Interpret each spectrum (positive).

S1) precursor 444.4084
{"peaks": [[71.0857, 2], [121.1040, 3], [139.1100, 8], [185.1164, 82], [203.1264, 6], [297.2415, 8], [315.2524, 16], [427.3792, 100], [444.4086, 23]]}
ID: Likely formula C26H50O4 ([M+NH4]+, ion C26H54NO4+). Class: Fatty Acyls. It comes off at 334 s.
Peaks:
m/z 185.1164 C10H17O3+
m/z 203.1264 C10H19O4+
m/z 315.2524 C18H35O4+
m/z 427.3792 C26H51O4+ loss of NH3
m/z 444.4086 C26H54NO4+ (precursor)
Structure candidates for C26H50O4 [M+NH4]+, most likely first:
0.30 Dioctyl sebacate, CCCCCCCCOC(=O)CCCCCCCCC(=O)OCCCCCCCC
0.09 bis (2ethylhexyl) sebacate, CCCCC(CC)COC(=O)CCCCCCCCC(=O)OCC(CC)CCCC
0.07 bis(6-methylheptyl) decanedioate, CC(C)CCCCCOC(=O)CCCCCCCCC(=O)OCCCCCC(C)C
0.54 other

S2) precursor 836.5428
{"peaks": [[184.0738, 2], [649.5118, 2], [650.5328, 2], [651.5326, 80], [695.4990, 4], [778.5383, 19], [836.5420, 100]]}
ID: [M+H]+ of PS 40:6, C46H78NO10P (rule-based lipid annotation). It comes off at 335 s.
Peaks:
m/z 695.4990 C40H72O7P+
m/z 778.5383 C44H77NO8P+ loss of C2H2O2
m/z 836.5420 C46H79NO10P+ (precursor)

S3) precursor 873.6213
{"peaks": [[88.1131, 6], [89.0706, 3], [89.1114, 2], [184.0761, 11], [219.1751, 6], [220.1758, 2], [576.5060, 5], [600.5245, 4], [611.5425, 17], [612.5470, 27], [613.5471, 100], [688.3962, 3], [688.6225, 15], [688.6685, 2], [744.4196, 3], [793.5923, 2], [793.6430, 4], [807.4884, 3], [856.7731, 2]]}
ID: Unassigned. It comes off at 338 s.

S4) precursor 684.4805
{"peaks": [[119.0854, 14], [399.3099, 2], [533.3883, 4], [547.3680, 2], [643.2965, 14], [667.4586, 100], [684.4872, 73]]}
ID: No annotation. It comes off at 342 s.

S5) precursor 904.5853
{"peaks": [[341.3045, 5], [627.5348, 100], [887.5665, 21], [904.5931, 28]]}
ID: Likely formula C47H83O13P ([M+NH4]+, ion C47H87NO13P+). Class: Glycerophospholipids. It comes off at 345 s.
Peaks:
m/z 341.3045 C21H41O3+
m/z 627.5348 C41H71O4+
m/z 887.5665 C47H84O13P+ loss of NH3
m/z 904.5931 C47H87NO13P+ (precursor)

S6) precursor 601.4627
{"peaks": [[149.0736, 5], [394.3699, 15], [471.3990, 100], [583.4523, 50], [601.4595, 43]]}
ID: Likely formula C33H64N2O5S ([M+H]+, ion C33H65N2O5S+). Class: Fatty Acyls. It comes off at 351 s.
Peaks:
m/z 149.0736 C5H13N2OS+
m/z 394.3699 C25H48NO2+
m/z 583.4523 C33H63N2O4S+ loss of H2O
m/z 601.4595 C33H65N2O5S+ (precursor)
Structure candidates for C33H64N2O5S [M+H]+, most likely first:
0.19 CCCCCCCCCCCCCCCCCCCCCC(=O)SCCNC(=O)CCNC(=O)C(O)C(C)(C)CO (in silico)
0.81 other

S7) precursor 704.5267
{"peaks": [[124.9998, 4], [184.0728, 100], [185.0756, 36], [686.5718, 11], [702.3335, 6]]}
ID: phosphatidylcholine; PC 30:1; C38H74NO8P; [M+H]+. It comes off at 352 s.
Peaks:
m/z 184.0728 C5H15NO4P+

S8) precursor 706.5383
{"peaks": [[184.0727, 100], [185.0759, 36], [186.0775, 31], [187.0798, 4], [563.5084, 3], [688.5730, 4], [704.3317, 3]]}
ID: Lipid: PC 30:0 (C38H76NO8P, [M+H]+). It comes off at 354 s.
Peaks:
m/z 184.0727 C5H15NO4P+

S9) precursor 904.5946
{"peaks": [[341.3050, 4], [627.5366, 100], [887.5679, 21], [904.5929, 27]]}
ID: Composition C47H87NO13P+; not identified further. Class: Glycerophospholipids. It comes off at 356 s.
Peaks:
m/z 341.3050 C21H41O3+
m/z 887.5679 C47H84O13P+ loss of NH3
m/z 904.5929 C47H87NO13P+ (precursor)

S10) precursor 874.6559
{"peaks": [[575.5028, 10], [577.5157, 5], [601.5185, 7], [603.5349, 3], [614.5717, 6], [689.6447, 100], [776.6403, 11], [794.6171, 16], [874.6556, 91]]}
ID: [M+H]+ of PS 42:1, C48H92NO10P (rule-based lipid annotation). It comes off at 363 s.
Peaks:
m/z 575.5028 C37H67O4+
m/z 577.5157 C37H69O4+
m/z 601.5185 C39H69O4+
m/z 614.5717 C37H76NO5+
m/z 689.6447 C45H85O4+
m/z 776.6403 C47H86NO7+ loss of CH7O3P
m/z 874.6556 C48H93NO10P+ (precursor)

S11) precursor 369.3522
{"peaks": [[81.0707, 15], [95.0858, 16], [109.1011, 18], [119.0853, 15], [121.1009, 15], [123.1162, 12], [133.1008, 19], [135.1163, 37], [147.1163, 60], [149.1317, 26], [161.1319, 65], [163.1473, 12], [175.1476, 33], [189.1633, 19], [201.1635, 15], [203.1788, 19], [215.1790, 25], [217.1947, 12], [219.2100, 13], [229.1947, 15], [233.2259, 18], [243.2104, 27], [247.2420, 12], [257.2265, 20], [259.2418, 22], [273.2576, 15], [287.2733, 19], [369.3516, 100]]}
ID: Composition C27H45+; not identified further. It comes off at 364 s.
Peaks:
m/z 81.0707 C6H9+
m/z 95.0858 C7H11+
m/z 109.1011 C8H13+
m/z 119.0853 C9H11+
m/z 121.1009 C9H13+
m/z 123.1162 C9H15+
m/z 133.1008 C10H13+
m/z 135.1163 C10H15+
m/z 147.1163 C11H15+
m/z 149.1317 C11H17+
m/z 161.1319 C12H17+
m/z 163.1473 C12H19+
m/z 175.1476 C13H19+
m/z 189.1633 C14H21+
m/z 201.1635 C15H21+
m/z 203.1788 C15H23+
m/z 215.1790 C16H23+
m/z 217.1947 C16H25+
m/z 219.2100 C16H27+
m/z 229.1947 C17H25+
m/z 233.2259 C17H29+
m/z 243.2104 C18H27+
m/z 247.2420 C18H31+
m/z 257.2265 C19H29+
m/z 259.2418 C19H31+
m/z 273.2576 C20H33+ loss of C7H12
m/z 287.2733 C21H35+ loss of C6H10
m/z 369.3516 C27H45+ (precursor)

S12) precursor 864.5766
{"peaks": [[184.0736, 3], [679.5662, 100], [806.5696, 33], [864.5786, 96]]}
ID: phosphatidylserine; PS 42:6; C48H82NO10P; [M+H]+. Sum composition; the individual chains are not resolved. It comes off at 366 s.
Peaks:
m/z 806.5696 C46H81NO8P+ loss of C2H2O2
m/z 864.5786 C48H83NO10P+ (precursor)

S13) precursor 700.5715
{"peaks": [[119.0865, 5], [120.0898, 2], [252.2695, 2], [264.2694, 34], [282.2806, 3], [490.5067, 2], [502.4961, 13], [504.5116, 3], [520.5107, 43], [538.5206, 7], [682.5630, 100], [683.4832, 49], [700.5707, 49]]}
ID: hexosylceramide; HexCer 18:1;O2/16:0; C40H77NO8; [M+H]+. Double-bond positions are not determined. It comes off at 366 s.
Peaks:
m/z 264.2694 C18H34N+
m/z 502.4961 C34H64NO+
m/z 520.5107 C34H66NO2+
m/z 538.5206 C34H68NO3+
m/z 682.5630 C40H76NO7+ loss of H2O
m/z 700.5707 C40H78NO8+ (precursor)

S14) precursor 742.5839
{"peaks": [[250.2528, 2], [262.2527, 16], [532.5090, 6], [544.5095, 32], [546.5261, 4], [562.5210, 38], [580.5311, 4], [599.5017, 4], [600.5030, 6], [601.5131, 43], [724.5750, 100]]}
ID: Likely formula C42H79NO9 ([M+H]+, ion C42H80NO9+). It comes off at 367 s.
Peaks:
m/z 262.2527 C18H32N+
m/z 532.5090 C35H66NO2+
m/z 544.5095 C36H66NO2+
m/z 546.5261 C36H68NO2+
m/z 562.5210 C36H68NO3+
m/z 580.5311 C36H70NO4+
m/z 599.5017 C39H67O4+
m/z 724.5750 C42H78NO8+ loss of H2O

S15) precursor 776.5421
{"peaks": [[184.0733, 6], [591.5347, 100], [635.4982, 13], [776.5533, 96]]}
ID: Level 3: PS 35:1 | C41H78NO10P | [M+H]+. It comes off at 368 s.
Peaks:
m/z 591.5347 C38H71O4+
m/z 635.4982 C35H72O7P+

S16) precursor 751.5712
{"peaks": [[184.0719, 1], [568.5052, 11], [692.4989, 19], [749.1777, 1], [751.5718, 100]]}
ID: [M+Na]+ of SM 36:2;O2, C41H81N2O6P. It comes off at 371 s.
Peaks:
m/z 692.4989 C38H72NNaO6P+ loss of C3H9N
m/z 751.5718 C41H81N2NaO6P+ (precursor)

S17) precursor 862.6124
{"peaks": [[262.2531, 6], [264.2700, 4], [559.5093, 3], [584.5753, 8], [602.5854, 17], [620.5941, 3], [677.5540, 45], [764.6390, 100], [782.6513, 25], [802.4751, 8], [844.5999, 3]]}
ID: [M+H]+ of SHexCer 40:2;O2, C46H87NO11S. It comes off at 376 s.
Peaks:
m/z 262.2531 C18H32N+
m/z 602.5854 C40H76NO2+
m/z 764.6390 C46H86NO7+ loss of H2O4S
m/z 782.6513 C46H88NO8+ loss of SO3

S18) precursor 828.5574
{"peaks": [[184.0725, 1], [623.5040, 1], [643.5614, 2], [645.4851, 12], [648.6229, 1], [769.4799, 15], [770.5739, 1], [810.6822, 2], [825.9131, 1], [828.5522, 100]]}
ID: Likely formula C46H80NO8P ([M+Na]+, ion C46H80NNaO8P+). Class: Glycerophospholipids. It comes off at 378 s.
Peaks:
m/z 769.4799 C43H71NaO8P+ loss of C3H9N
m/z 828.5522 C46H80NNaO8P+ (precursor)

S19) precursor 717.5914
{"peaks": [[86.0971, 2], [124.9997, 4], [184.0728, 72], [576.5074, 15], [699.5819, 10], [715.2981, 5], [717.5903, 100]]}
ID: SM 35:1;O2, C40H81N2O6P, [M+H]+; sphingomyelin by its class-specific fragments. It comes off at 379 s.
Peaks:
m/z 124.9997 C2H6O4P+
m/z 184.0728 C5H15NO4P+
m/z 699.5819 C40H80N2O5P+ loss of H2O
m/z 717.5903 C40H82N2O6P+ (precursor)

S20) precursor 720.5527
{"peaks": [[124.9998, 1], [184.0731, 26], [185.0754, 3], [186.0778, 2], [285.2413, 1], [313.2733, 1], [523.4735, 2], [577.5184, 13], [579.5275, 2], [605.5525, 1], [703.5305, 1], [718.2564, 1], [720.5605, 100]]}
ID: The ion is best explained as C39H79NO8P+. It comes off at 379 s.
Peaks:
m/z 184.0731 C5H15NO4P+
m/z 577.5184 C37H69O4+
m/z 703.5305 C39H76O8P+ loss of NH3
m/z 720.5605 C39H79NO8P+ (precursor)

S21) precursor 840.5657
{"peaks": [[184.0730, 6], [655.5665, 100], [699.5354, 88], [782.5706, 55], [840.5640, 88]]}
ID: No confident match or formula. It comes off at 383 s.

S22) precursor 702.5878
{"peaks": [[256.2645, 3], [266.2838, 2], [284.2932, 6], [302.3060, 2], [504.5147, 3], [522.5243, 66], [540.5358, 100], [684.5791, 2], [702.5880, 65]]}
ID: C40H79NO8, [M+H]+: HexCer 34:0;O2 or an isomer (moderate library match). It comes off at 386 s.
Peaks:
m/z 256.2645 C16H34NO+
m/z 266.2838 C18H36N+
m/z 284.2932 C18H38NO+
m/z 504.5147 C34H66NO+
m/z 522.5243 C34H68NO2+
m/z 540.5358 C34H70NO3+
m/z 702.5880 C40H80NO8+ (precursor)

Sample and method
Species: Mus musculus
Strain: C57BL/6
Treatment: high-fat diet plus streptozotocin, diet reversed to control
Material: sciatic nerve
Time: 24 weeks of age
Study: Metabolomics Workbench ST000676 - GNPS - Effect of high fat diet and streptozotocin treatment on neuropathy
